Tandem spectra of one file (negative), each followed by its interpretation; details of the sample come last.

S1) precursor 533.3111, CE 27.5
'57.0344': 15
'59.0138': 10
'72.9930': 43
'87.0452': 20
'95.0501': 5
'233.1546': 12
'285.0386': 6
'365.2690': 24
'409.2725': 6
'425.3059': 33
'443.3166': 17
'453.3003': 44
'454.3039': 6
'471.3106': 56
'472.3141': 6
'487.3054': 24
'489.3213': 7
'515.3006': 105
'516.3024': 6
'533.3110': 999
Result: Ion formula C30H45O8-; adduct and structure open.

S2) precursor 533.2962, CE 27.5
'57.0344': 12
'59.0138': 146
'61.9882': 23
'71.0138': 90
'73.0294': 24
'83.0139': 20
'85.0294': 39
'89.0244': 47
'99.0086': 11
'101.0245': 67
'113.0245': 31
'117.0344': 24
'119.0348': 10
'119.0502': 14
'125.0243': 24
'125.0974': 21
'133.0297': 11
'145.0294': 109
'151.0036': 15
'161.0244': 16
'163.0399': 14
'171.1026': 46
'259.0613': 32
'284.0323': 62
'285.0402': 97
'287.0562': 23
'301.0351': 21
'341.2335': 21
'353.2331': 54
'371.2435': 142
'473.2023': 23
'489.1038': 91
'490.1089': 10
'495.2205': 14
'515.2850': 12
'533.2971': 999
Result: Peaks explained: 371.2435 C20H35O6-, 59.0138 C2H3O2-. Ion formula C26H45O11-; adduct and structure open.

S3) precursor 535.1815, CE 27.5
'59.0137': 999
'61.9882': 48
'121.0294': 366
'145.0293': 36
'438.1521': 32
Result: Ion formula probably C26H31O12-.

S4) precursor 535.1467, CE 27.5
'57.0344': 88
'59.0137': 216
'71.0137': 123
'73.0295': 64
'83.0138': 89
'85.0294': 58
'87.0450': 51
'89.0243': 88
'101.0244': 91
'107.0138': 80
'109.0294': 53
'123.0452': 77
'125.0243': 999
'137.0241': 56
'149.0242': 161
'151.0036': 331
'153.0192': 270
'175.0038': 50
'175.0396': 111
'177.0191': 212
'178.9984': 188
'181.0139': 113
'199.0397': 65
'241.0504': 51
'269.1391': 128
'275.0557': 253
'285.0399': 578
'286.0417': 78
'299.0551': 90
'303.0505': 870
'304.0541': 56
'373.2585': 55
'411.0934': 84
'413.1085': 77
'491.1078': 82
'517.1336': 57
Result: Main product ions: 303.0505 C15H11O7-, 285.0399 C15H9O6-, 275.0557 C14H11O6-, 177.0191 C9H5O4-, 153.0192 C7H5O4-, 125.0243 C6H5O3-. Level 3: related to the [M-H]- ion of Taxifolin 7-glucoside, O=C1c2c(O)cc(OC3OC(CO)C(O)C(O)C3O)cc2OC(c2ccc(O)c(O)c2)C1O, with +C4H6O (+70.0419 Da). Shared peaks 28, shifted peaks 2. Formula C25H28O13, [M-H]-. Treat the relationship as a lead only. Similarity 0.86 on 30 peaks.

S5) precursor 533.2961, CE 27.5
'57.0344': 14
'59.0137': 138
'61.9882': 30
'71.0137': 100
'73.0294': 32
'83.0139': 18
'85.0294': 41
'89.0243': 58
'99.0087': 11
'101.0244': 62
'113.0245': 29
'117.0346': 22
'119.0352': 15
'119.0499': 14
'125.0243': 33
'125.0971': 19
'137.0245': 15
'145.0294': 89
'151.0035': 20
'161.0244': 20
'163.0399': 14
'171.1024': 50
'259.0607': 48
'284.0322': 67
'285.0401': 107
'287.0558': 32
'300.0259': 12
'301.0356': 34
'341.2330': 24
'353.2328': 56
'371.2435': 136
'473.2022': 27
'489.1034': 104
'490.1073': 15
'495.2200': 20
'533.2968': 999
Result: Fragments: 371.2435 C20H35O6-, 59.0137 C2H3O2-. Ion formula C26H45O11-; adduct and structure open.

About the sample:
Study organism: Salix chienii
MS platform: Q Exactive
Dataset: Reference metabolome of Salix chienii, several tissues, redundant spectra removed
